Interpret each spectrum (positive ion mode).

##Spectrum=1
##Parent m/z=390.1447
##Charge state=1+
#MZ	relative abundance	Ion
135.043	2600	C8H7O2+
169.075	1505	C11H9N2+
204.080	1064	C15H10N+
205.088	862
240.114	926
262.086	2551	C17H12NO2+
263.092	1109
268.108	9999	C15H14N3O2+ from *C1c2[nH]c3ccccc3c2CC2C(=O)N(C)CC(=O)N21
269.109	1363
390.144	2905	C22H20N3O4+ precursor
$$$$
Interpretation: C22H19N3O4, seen as [M+H]+. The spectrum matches Tadalafil, c1cccc2[nH]c3c(c12)CC1C(=O)N(C)CC(=O)N1C3c1ccc2c(c1)OCO2 (MSI level 2). Class: Indoles and derivatives. Retention 257 s.

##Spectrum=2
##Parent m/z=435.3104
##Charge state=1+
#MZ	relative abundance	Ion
353.278	2179
371.291	3789	C25H39O2+ loss of CH2O2 + H2O
379.210	1161
381.279	6537
382.282	1304
399.287	4746	C26H39O3+ loss of 2 H2O
417.299	9999	C26H41O4+ loss of H2O
418.301	2646
433.274	1080
435.309	3176	C26H43O5+ precursor
$$$$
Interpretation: Ion formula C26H43O5+; adduct and structure open. Confidence 0.99. Retention 285 s.

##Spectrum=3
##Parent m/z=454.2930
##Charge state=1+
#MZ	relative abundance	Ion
216.062	553	C5H15NO6P+
282.280	948
283.282	226
313.274	9999
314.278	1885
393.239	869	C19H38O6P+ loss of C2H7NO
436.282	1887
437.286	512
454.293	5239	C21H45NO7P+ precursor
$$$$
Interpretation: Fragments are those of a lysophosphatidylethanolamine. Mass fits LPE 16:0, C21H44NO7P, as [M+H]+. Branching and the place of the chain on the backbone are not determined. Retention 349 s.

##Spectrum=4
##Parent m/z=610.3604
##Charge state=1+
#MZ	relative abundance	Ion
168.101	1262	C9H14NO2+
180.101	9228	C10H14NO2+
303.170	917	C17H23N2O3+
305.186	1165	C17H25N2O3+
308.197	2453
317.148	2287	C17H21N2O4+
425.254	869
607.320	917
608.344	1008
610.359	9999	C33H48N5O6+ precursor
$$$$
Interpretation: Ion C33H48N5O6+, likely [M+H]+ of C33H47N5O6; structure open. Class: Tetrapyrroles and derivatives. Confidence 0.91. Retention 231 s.

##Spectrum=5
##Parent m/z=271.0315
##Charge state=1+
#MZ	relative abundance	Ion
92.049	1955	C6H6N+ from *c1ccc(N)cc1
108.044	2314	C6H6NO+
116.027	563	C3H6N3S+
156.011	9999	C6H6NO2S+ from *S(=O)(=O)c1ccc(N)cc1
157.015	1061
271.031	4177	C9H11N4O2S2+ precursor
$$$$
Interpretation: C9H10N4O2S2, seen as [M+H]+. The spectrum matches sulfamethizole, Cc1nnc(NS(=O)(=O)c2ccc(N)cc2)s1 (MSI level 2). Class: Benzene and substituted derivatives. Retention 151 s.

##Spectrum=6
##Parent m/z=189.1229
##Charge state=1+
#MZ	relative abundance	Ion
75.054	661
86.095	4065
98.087	532
132.101	4467	C6H14NO2+ loss of C2H3NO
143.117	9999	C7H15N2O+ loss of CH2O2
144.120	1290
165.985	532
171.111	1081
180.087	693
189.122	4499	C8H17N2O3+ precursor
$$$$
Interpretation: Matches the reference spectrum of Gly-Leu. Formula C8H16N2O3, ion [M+H]+, structure CC(C)CC(NC(=O)CN)C(=O)O. The isomer Gly-Ile (CCC(C)C(N=C(O)CN)C(=O)O) fits about as well. Belongs to Organic acids and derivatives / Carboxylic acids and derivatives. Retention 55 s.

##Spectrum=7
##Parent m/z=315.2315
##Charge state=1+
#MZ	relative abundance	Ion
95.084	1451	C7H11+
121.064	9999	C8H9O+
135.078	852
137.133	740
149.132	796	C11H17+
163.147	5478	C12H19+
201.130	777
271.202	759
297.219	4812	C21H29O+ loss of H2O
315.227	3230	C21H31O2+ precursor
$$$$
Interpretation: Ion C21H31O2+, likely [M+H]+ of C21H30O2; structure open. Class: Steroids and steroid derivatives. Confidence 0.96. Retention 292 s.
Possible structures for C21H30O2 [M+H]+ (probability): CC(O)C1CCC2C3CCC4=CC(=O)C=CC4(C)C3CCC12C (in silico), p=0.11 | CCC1(O)CCC2C3CCC4=CC(=O)C=CC4(C)C3CCC21C, p=0.06 | something else, p=0.83

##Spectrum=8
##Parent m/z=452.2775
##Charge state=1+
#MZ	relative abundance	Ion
155.010	218
216.061	478	C5H15NO6P+
280.263	614	C18H34NO+
311.258	9999	C19H35O3+
312.262	1667
313.265	221
391.222	497	C19H36O6P+ loss of C2H7NO
434.266	1809	C21H41NO6P+ loss of H2O
435.277	380
452.277	5712	C21H43NO7P+ precursor
$$$$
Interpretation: Fragments are those of a lysophosphatidylethanolamine. Mass fits LPE 16:1, C21H42NO7P, as [M+H]+. Retention 325 s.

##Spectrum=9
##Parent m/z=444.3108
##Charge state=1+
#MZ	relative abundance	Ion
128.071	770
161.097	270
269.190	746
271.210	235
426.300	9999	C27H40NO3+ loss of H2O
427.302	2700
428.315	1382
429.315	295
430.338	399
444.310	2059	C27H42NO4+ precursor
$$$$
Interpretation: Ion C27H42NO4+, likely [M+H]+ of C27H41NO4; structure open. Confidence 0.92. Retention 232 s.

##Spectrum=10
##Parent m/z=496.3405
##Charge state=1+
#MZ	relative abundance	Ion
86.096	980	C5H12N+
98.982	1092
104.106	2737	C5H14NO+
155.010	4897	C3H8O5P+
165.092	934
173.022	1520
184.072	7084	C5H15NO4P+
229.046	1767	C6H14O7P+
446.282	833
496.341	9999	C24H51NO7P+ precursor
$$$$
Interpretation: lysophosphatidylcholine; LPC 16:0; C24H50NO7P; [M+H]+. The spectrum gives chain length, not branching or attachment site. Retention 351 s.

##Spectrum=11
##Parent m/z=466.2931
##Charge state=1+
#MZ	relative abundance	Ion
98.983	449	H4O4P+
155.010	1575	C3H8O5P+
216.059	928
294.278	1251	C19H36NO+
325.273	9999	C20H37O3+
326.276	1138
405.236	677
448.280	2939	C22H43NO6P+ loss of H2O
449.277	635
466.294	5624	C22H45NO7P+ precursor
$$$$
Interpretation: Level 3: LPE 17:1 | C22H44NO7P | [M+H]+. Double-bond position and branching are not determined. Retention 344 s.

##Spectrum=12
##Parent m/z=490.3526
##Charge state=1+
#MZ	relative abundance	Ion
161.133	1692
255.210	857	C19H27+
273.220	1717	C19H29O+
274.225	423
383.294	1144	C26H39O2+
412.319	1463	C27H42NO2+ loss of C2H6O3
430.332	3774	C27H44NO3+ loss of C2H4O2
431.337	2218	C27H45NO3+•
472.337	899
490.351	9999	C29H48NO5+ precursor
$$$$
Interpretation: Ion C29H48NO5+, likely [M+H]+ of C29H47NO5; structure open. Class: Steroids and steroid derivatives. Confidence 0.92. Retention 256 s.
Possible structures for C29H47NO5 [M+H]+ (probability): CC(=O)OC1CC(CO)CNC12OC1CC3C4CCC5CC(O)CCC5(C)C4CCC3(C)C1C2C (in silico), p=0.15 | CC(=O)OC1CCC2(C)C(CCC3C2CCC2(C)C3CC3OC4(NCC(CO)CC4O)C(C)C32)C1 (in silico), p=0.03 | something else, p=0.82

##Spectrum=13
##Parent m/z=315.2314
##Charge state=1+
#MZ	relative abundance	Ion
121.064	9999	C8H9O+
122.068	1548
135.079	2178	C9H11O+
163.148	4614	C12H19+
164.153	1433
173.098	1948
187.107	1318
256.268	1748
298.226	1318
315.228	1863	C21H31O2+ precursor
$$$$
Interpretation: Ion C21H31O2+, likely [M+H]+ of C21H30O2; structure open. Confidence 0.92. Retention 293 s.
Possible structures for C21H30O2 [M+H]+ (probability): CCC1(O)CCC2C3CCC4=CC(=O)C=CC4(C)C3CCC21C, p=0.21 | 17beta-Hydroxy-7alpha,17-dimethylandrosta-1,4-dien-3-one, CC1CC2=CC(=O)C=CC2(C)C2CCC3(C)C(CCC3(C)O)C12, p=0.08 | 3-Methoxy-19-nor-17alpha-pregna-1,3,5(10)-trien-17beta-ol, CCC1(O)CCC2C3CCc4cc(OC)ccc4C3CCC21C, p=0.05 | CC(O)C1CCC2C3CCC4=CC(=O)C=CC4(C)C3CCC12C (in silico), p=0.03 | something else, p=0.63

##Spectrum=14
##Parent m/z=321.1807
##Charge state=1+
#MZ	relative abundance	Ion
126.091	3479	C7H12NO+
136.075	2210	C8H10NO+
150.090	3391	C9H12NO+
168.102	9999	C9H14NO2+
178.085	4306	C10H12NO2+
196.095	4145	C10H14NO3+
275.176	2883
293.188	2398
303.168	7543	C17H23N2O3+ loss of H2O
321.180	9408	C17H25N2O4+ precursor
$$$$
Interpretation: Ion C17H25N2O4+, likely [M+H]+ of C17H24N2O4; structure open. Confidence 0.91. Retention 210 s.

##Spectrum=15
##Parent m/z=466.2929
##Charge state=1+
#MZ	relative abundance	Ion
149.100	520
155.010	2064	C3H8O5P+
216.064	643
294.282	976
313.273	602	C19H37O3+
325.273	9999	C20H37O3+
326.278	2362
405.241	690
448.283	1398
466.291	4907	C22H45NO7P+ precursor
$$$$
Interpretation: Lipid: LPE 17:1 (C22H44NO7P, [M+H]+). The chain is known only by its carbons and double bonds. Retention 338 s.

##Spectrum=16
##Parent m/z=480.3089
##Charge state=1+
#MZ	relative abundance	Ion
216.062	835	C5H15NO6P+
308.294	1055	C20H38NO+
309.299	306
339.290	9999
340.294	2406
341.298	266
419.256	936
462.297	2433	C23H45NO6P+ loss of H2O
463.300	427
480.309	6694	C23H47NO7P+ precursor
$$$$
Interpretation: Fragments are those of a lysophosphatidylethanolamine. Mass fits LPE 18:1, C23H46NO7P, as [M+H]+. Retention 355 s.

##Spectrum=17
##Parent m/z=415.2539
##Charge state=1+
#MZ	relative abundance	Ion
89.059	7651	C4H9O2+ from *CCOCCO
133.085	9862	C6H13O3+ from *CCOCCOCCO
134.089	541
177.112	5371	C8H17O4+ from *CCOCCOCCOCCO
178.116	487
221.138	1527	C10H21O5+ from *CCOCCOCCOCCOCCO
265.164	582	C12H25O6+ from *CCOCCOCCOCCOCCOCCO
327.201	677	C14H31O8+ from *OCCOCCOCCOCCOCCOCCOCCO
371.228	723
415.254	9999	C18H39O10+ precursor
$$$$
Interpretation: [M+H]+, C18H38O10, OCCOCCOCCOCCOCCOCCOCCOCCOCCO, Nonaethylene glycol [level 2]. Class: Organooxygen compounds. Retention 158 s.

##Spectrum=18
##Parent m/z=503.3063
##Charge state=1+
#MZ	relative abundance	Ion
87.043	584	C4H7O2+
89.059	7314	C4H9O2+ from *CCOCCO
133.085	9848	C6H13O3+ from *CCOCCOCCO
134.088	646
177.111	6113	C8H17O4+ from *CCOCCOCCOCCO
221.138	2138	C10H21O5+ from *CCOCCOCCOCCOCCO
265.164	1044	C12H25O6+ from *CCOCCOCCOCCOCCOCCO
309.190	691
459.280	669
503.306	9999	C22H47O12+ precursor
$$$$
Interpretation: C22H46O12, seen as [M+H]+. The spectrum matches undecaethylene glycol, OCCOCCOCCOCCOCCOCCOCCOCCOCCOCCOCCO (MSI level 2). Class: Organic oxygen compounds / Organooxygen compounds. Retention 169 s.

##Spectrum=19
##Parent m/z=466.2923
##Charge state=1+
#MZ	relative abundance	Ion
155.010	643	C3H8O5P+
229.043	425
294.279	799	C19H36NO+
313.269	341
325.273	9999	C20H37O3+
326.278	2335
405.240	646	C20H38O6P+ loss of C2H7NO
448.284	1583
449.282	683
466.291	6386	C22H45NO7P+ precursor
$$$$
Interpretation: [M+H]+ of LPE 17:1, C22H44NO7P (rule-based lipid annotation). The chain is known only by its carbons and double bonds. Retention 338 s.

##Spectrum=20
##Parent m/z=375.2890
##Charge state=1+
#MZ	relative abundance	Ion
135.119	1286
147.116	1684	C11H15+
175.148	2588	C13H19+
249.186	1103
263.200	1577	C17H27O2+
339.265	4716	C24H35O+ loss of 2 H2O
357.277	9999	C24H37O2+ loss of H2O
358.282	1164
359.295	3215
375.292	1439	C24H39O3+ precursor
$$$$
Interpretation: Ion formula C24H39O3+; adduct and structure open. Class: Steroids and steroid derivatives. Confidence 1.00. Retention 303 s.

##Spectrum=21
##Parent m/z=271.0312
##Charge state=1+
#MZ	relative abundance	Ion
92.048	1819	C6H6N+ from *c1ccc(N)cc1
108.044	2773	C6H6NO+
116.027	831	C3H6N3S+
156.010	9999	C6H6NO2S+ from *S(=O)(=O)c1ccc(N)cc1
157.014	581
177.970	283
271.030	5078	C9H11N4O2S2+ precursor
$$$$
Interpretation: C9H10N4O2S2, seen as [M+H]+; assigned to sulfamethizole, Cc1nnc(NS(=O)(=O)c2ccc(N)cc2)s1. Class: Benzene and substituted derivatives. Confidence 0.93. Retention 149 s.
Possible structures for C9H10N4O2S2 [M+H]+ (probability): sulfamethizole, Cc1nnc(NS(=O)(=O)c2ccc(N)cc2)s1, p=0.93 | something else, p=0.07

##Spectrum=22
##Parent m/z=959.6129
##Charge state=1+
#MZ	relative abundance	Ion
216.062	463	C5H15NO6P+
308.294	371
339.290	4594
340.294	1448
419.258	466
462.299	1056	C30H40NO3+
480.307	9999
481.312	2475
482.314	470
959.620	865
$$$$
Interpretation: Ion formula C46H93N2O14P2+; adduct and structure open. Class: Glycerophospholipids. Confidence 0.97. Retention 356 s.

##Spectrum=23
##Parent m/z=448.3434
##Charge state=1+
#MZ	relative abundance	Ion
128.070	1334	C6H10NO2+
273.218	428
427.300	384
428.315	3132
429.319	1269
430.331	9999	C27H44NO3+ loss of H2O
431.333	2810
432.335	529
446.322	612
448.346	632
$$$$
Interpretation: Ion formula C27H46NO4+; adduct and structure open. Class: Steroids and steroid derivatives. Confidence 1.00. Retention 236 s.

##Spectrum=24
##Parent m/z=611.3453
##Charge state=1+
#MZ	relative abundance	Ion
177.111	1611
180.102	1863	C10H14NO2+
318.181	1929
343.163	2068	C19H23N2O4+
344.173	4189	C22H22N3O+
468.249	6186
469.252	1710
593.335	5170
594.333	1537
611.342	9999	C33H47N4O7+ precursor
$$$$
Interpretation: Ion C33H47N4O7+, likely [M+H]+ of C33H46N4O7; structure open. Class: Tetrapyrroles and derivatives. Confidence 0.92. Retention 218 s.
Possible structures for C33H46N4O7 [M+H]+ (probability): CCC1C(C=C2NC(Cc3[nH]c(CC4NC(=O)C(C(C)O)=C4C)c(C)c3CCC(=O)O)=C(CCC(=O)O)C2C)NC(=O)C1C, p=0.06 | CC=C1C(O)NC(Cc2[nH]c(C=c3[nH]c(=C(O)C4NC(=O)C(C)C4CC)c(C)c3CCC(=O)O)c(CCC(=O)O)c2C)C1C, p=0.06 | something else, p=0.88

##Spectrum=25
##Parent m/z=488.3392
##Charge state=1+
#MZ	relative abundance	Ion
161.131	968
271.205	1271	C19H27O+
381.277	744	C26H37O2+
410.305	1148	C27H40NO2+ loss of C2H6O3
411.311	438	C27H41NO2+•
428.315	4013	C27H42NO3+ loss of C2H4O2
429.318	1326
430.330	413	C27H44NO3+ loss of C2H2O2
470.331	610
488.337	9999	C29H46NO5+ precursor
$$$$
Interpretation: Ion C29H46NO5+, likely [M+H]+ of C29H45NO5; structure open. Class: Steroids and steroid derivatives. Confidence 0.95. Retention 279 s.

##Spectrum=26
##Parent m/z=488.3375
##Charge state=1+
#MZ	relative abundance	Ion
161.132	989	C12H17+
271.206	1833
272.208	352
381.281	623
410.307	1113
411.309	429
428.315	3828	C27H42NO3+ loss of C2H4O2
429.319	1416
470.325	641	C29H44NO4+ loss of H2O
488.337	9999	C29H46NO5+ precursor
$$$$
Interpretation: Ion C29H46NO5+, likely [M+H]+ of C29H45NO5; structure open. Class: Steroids and steroid derivatives. Confidence 0.95. Retention 280 s.

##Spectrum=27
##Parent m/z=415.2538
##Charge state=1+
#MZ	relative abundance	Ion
87.043	400	C4H7O2+
89.059	9101	C4H9O2+ from *CCOCCO
133.085	9921	C6H13O3+ from *CCOCCOCCO
134.089	612
177.112	4936	C8H17O4+ from *CCOCCOCCOCCO
221.137	1350	C10H21O5+ from *CCOCCOCCOCCOCCO
265.164	590	C12H25O6+ from *CCOCCOCCOCCOCCOCCO
327.200	576	C14H31O8+ from *OCCOCCOCCOCCOCCOCCOCCO
371.228	787
415.253	9999	C18H39O10+ precursor
$$$$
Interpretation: Level 2: Nonaethylene glycol | C18H38O10 | [M+H]+ | OCCOCCOCCOCCOCCOCCOCCOCCOCCO. Class: Organooxygen compounds. Retention 156 s.

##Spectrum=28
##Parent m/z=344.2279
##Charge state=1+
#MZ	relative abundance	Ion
89.059	3501	C4H9O2+ from *CCOCCO
133.085	4282	C6H13O3+ from *CCOCCOCCO
177.112	1411	C8H17O4+ from *CCOCCOCCOCCO
186.074	233
221.142	307
239.146	386
283.169	224
327.200	9999	C14H31O8+ loss of NH3
328.204	1846
344.225	608	C14H34NO8+ precursor
$$$$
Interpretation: C14H30O8, seen as [M+NH4]+; assigned to heptaethylene glycol, OCCOCCOCCOCCOCCOCCOCCO. Class: Organooxygen compounds. Confidence 0.97. Retention 140 s.
Possible structures for C14H30O8 [M+NH4]+ (probability): heptaethylene glycol, OCCOCCOCCOCCOCCOCCOCCO, p=0.97 | something else, p=0.03

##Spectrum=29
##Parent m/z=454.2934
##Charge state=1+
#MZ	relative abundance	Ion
216.062	450	C5H15NO6P+
282.280	912
283.282	287
313.274	9999	C19H37O3+
314.277	2040
393.239	1133	C19H38O6P+ loss of C2H7NO
394.244	263
436.282	2029	C21H43NO6P+ loss of H2O
437.287	489
454.294	5117	C21H45NO7P+ precursor
$$$$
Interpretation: Fragments are those of a lysophosphatidylethanolamine. Mass fits LPE 16:0, C21H44NO7P, as [M+H]+. Branching and the place of the chain on the backbone are not determined. Retention 347 s.

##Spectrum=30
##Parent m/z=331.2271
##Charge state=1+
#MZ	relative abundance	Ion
121.064	5302	C8H9O+
135.079	2668	C9H11O+
135.116	6210	C10H15+
147.079	2951	C10H11O+
147.117	3357
161.132	2275	C12H17+
269.189	9999	C19H25O+ loss of C2H6O2
270.193	2042
295.203	4316	C21H27O+ loss of 2 H2O
331.228	4587	C21H31O3+ precursor
$$$$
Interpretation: Ion formula C21H31O3+; adduct and structure open. Class: Steroids and steroid derivatives. Confidence 1.00. Retention 253 s.

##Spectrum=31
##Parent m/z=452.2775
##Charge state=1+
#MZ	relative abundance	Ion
155.010	301
216.063	462
280.261	1037	C18H34NO+
311.258	9999	C19H35O3+
312.262	2118
313.264	285
391.222	648	C19H36O6P+ loss of C2H7NO
434.266	2223	C21H41NO6P+ loss of H2O
435.268	477
452.277	5878	C21H43NO7P+ precursor
$$$$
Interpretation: LPE 16:1, C21H42NO7P, [M+H]+; lysophosphatidylethanolamine by its class-specific fragments. The chain is known only by its carbons and double bonds. Retention 326 s.

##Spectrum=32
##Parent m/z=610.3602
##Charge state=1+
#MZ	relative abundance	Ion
168.101	1188	C9H14NO2+
180.102	7026	C10H14NO2+
181.104	660
305.187	1235
308.199	1334	C21H26NO+
317.148	981	C17H21N2O4+
425.253	535	C24H33N4O3+
607.326	1590
608.336	1434
610.360	9999	C33H48N5O6+ precursor
$$$$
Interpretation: Ion C33H48N5O6+, likely [M+H]+ of C33H47N5O6; structure open. Class: Tetrapyrroles and derivatives. Confidence 0.91. Retention 232 s.

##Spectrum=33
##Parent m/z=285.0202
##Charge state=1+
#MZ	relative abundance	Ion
92.049	1578	C6H6N+ from *c1ccc(N)cc1
108.043	2505	C6H6NO+
130.016	453	C4H5ClN3+ from *Nc1ccc(Cl)nn1
156.011	9999	C6H6NO2S+ from *S(=O)(=O)c1ccc(N)cc1
157.013	779
158.008	347
285.020	3986	C10H10ClN4O2S+ precursor
$$$$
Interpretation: C10H9ClN4O2S, seen as [M+H]+; assigned to Sulfachloropyridazine, Nc1ccc(S(=O)(=O)Nc2ccc(Cl)nn2)cc1. Class: Benzene and substituted derivatives. Confidence 0.91. Retention 167 s.
Possible structures for C10H9ClN4O2S [M+H]+ (probability): Sulfachloropyridazine, Nc1ccc(S(=O)(=O)Nc2ccc(Cl)nn2)cc1, p=0.91 | Sulfaclozine, Nc1ccc(S(=O)(=O)Nc2cncc(Cl)n2)cc1, p=0.04 | something else, p=0.05

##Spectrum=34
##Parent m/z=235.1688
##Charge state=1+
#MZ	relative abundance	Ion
179.106	1140	C11H15O2+ from *c1cc(C=O)cc(C(C)(C)C)c1O
180.112	192
235.169	9999	C15H23O2+ precursor
$$$$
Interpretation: C15H22O2, seen as [M+H]+; assigned to 3,5-Ditert-butyl-4-hydroxybenzaldehyde, CC(C)(C)c1cc(C=O)cc(C(C)(C)C)c1O. Confidence 0.91. Retention 352 s.
Possible structures for C15H22O2 [M+H]+ (probability): 3,5-Ditert-butyl-4-hydroxybenzaldehyde, CC(C)(C)c1cc(C=O)cc(C(C)(C)C)c1O, p=0.91 | 3,5-Di-tert-butylsalicylaldehyde, CC(C)(C)c1cc(C=O)c(O)c(C(C)(C)C)c1, p=0.05 | something else, p=0.04

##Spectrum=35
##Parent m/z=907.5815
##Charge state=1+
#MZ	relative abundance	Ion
216.059	338
282.280	308
313.274	5703
314.277	1153
393.243	471
436.282	594
454.293	9999	C28H40NO4+
455.298	2446
456.302	376
907.576	796	C42H89N2O14P2+ precursor
$$$$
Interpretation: Ion formula C42H89N2O14P2+; adduct and structure open. Class: Glycerophospholipids. Confidence 1.00. Retention 348 s.

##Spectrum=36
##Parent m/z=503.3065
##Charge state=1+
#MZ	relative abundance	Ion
89.059	7402	C4H9O2+ from *CCOCCO
133.085	9838	C6H13O3+ from *CCOCCOCCO
134.088	643
177.111	6191	C8H17O4+ from *CCOCCOCCOCCO
178.115	600
221.138	2119	C10H21O5+ from *CCOCCOCCOCCOCCO
265.164	944	C12H25O6+ from *CCOCCOCCOCCOCCOCCO
309.190	691
459.279	800
503.306	9999	C22H47O12+ precursor
$$$$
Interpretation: Level 2: undecaethylene glycol | C22H46O12 | [M+H]+ | OCCOCCOCCOCCOCCOCCOCCOCCOCCOCCOCCO A positional isomer or stereoisomer could give the same spectrum. (Organic oxygen compounds / Organooxygen compounds). Retention 170 s.

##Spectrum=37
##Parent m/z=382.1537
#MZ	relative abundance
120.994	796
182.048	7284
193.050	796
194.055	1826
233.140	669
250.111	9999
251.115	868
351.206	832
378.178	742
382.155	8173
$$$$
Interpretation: Unknown. Retention 243 s.

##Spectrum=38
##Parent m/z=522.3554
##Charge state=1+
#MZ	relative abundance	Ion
87.042	631
103.037	774
133.083	845
155.010	738	C3H8O5P+
173.026	631
184.073	9999	C5H15NO4P+
185.076	774
203.181	702
353.306	3034	C25H39N+•
522.351	4523	C26H53NO7P+ precursor
$$$$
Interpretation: lysophosphatidylcholine; LPC 18:1; C26H52NO7P; [M+H]+. The chain is known only by its carbons and double bonds. Retention 354 s.

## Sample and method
Species: Homo sapiens
MS platform: maXis impact HD
This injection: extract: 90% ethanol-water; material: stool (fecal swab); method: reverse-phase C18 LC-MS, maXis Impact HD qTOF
Study: American Gut Phase 1 - Metabolomics
